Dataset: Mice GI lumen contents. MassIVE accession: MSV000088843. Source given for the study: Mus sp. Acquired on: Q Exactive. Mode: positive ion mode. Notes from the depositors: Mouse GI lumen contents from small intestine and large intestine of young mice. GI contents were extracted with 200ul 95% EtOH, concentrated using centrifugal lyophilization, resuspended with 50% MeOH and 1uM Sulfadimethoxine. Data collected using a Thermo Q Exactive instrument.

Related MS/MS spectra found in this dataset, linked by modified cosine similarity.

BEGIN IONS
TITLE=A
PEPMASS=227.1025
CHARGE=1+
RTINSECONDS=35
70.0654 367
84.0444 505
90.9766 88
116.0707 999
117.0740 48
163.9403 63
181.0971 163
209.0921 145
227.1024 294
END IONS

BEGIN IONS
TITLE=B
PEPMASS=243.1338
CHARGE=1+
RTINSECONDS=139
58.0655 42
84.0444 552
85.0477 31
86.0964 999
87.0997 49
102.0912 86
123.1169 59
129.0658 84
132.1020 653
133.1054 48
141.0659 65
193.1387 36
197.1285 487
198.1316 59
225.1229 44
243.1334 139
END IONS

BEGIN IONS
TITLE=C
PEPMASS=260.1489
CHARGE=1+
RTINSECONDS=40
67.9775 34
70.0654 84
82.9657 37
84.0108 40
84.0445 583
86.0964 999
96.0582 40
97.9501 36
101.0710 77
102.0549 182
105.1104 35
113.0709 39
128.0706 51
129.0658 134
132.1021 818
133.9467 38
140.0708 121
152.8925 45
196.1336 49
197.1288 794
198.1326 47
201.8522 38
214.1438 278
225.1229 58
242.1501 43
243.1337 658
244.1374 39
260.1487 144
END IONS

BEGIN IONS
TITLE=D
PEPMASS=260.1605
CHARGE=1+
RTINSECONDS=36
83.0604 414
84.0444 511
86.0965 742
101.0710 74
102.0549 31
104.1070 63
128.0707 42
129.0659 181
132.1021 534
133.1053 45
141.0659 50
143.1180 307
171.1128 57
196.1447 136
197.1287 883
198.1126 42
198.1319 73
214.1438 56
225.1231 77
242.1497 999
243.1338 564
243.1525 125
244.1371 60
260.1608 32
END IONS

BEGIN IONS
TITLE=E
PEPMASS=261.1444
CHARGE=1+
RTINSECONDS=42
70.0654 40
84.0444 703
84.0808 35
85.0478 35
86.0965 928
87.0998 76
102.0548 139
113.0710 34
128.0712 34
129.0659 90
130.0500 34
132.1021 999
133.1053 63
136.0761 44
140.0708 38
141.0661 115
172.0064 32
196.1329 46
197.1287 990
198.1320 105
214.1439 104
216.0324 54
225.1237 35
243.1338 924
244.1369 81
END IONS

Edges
B = A +CH4 (16.0313)
E = B +H2O (18.0106)
E = C +N -CH (0.9955)
E = D +O -HN (0.9839)

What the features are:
A: Level 2: PyroGlu-Pro | C10H14N2O4 | [M+H]+ | O=C1CCC(C(=O)N2CCCC2C(=O)O)N1
B: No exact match. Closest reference: Pyroglutamylvaline, CC(C)C(NC(=O)C1CCC(=O)N1)C(=O)O ([M+H]+ 229.1183), shifted by +14.0157 (+CH2). Formula C11H18N2O4, [M+H]+. Most simply one more CH2 (methylated form or homolog), position undetermined. The formula is firmer than the structure.
E: C11H21N2O5+; most likely C11H20N2O5 as [M+H]+. No structure assigned. Confidence 0.97.
C: C12H22NO5+; most likely C12H21NO5 as [M+H]+. No structure assigned. Likely class: Carboxylic acids and derivatives.
D: C11H22N3O4+; most likely C11H21N3O4 as [M+H]+. No structure assigned.
